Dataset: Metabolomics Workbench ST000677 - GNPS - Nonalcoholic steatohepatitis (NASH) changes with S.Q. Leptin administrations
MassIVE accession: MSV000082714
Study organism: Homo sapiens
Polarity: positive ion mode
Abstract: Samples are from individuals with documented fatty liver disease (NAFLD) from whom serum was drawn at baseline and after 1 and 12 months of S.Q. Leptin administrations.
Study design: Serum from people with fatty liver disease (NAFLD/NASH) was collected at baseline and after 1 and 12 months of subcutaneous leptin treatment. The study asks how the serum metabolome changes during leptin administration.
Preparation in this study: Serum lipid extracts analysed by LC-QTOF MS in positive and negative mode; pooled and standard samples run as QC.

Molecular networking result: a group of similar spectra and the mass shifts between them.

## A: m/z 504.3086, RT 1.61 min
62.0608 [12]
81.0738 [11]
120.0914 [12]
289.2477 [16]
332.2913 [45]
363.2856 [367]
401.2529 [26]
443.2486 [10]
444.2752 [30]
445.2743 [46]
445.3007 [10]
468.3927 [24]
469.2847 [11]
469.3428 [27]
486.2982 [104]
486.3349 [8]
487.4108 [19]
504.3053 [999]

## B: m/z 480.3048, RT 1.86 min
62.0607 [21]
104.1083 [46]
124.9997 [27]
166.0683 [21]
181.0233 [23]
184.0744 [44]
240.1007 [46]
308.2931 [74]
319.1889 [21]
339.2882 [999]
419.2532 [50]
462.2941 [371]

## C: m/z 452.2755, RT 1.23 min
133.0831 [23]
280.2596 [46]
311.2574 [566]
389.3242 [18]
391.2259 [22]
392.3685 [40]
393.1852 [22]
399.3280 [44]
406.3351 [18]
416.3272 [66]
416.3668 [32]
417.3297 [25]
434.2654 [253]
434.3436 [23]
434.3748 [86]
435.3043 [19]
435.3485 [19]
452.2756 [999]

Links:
B to A: +24.0038, +C2
C to B: +28.0293, +C2H4

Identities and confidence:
A: lysophosphatidylethanolamine; LPE 20:3; C25H46NO7P; [M+H]+.
B: [M+H]+ of LPE 18:1, C23H46NO7P (rule-based lipid annotation).
C: Level 3: LPE 16:1 | C21H42NO7P | [M+H]+.
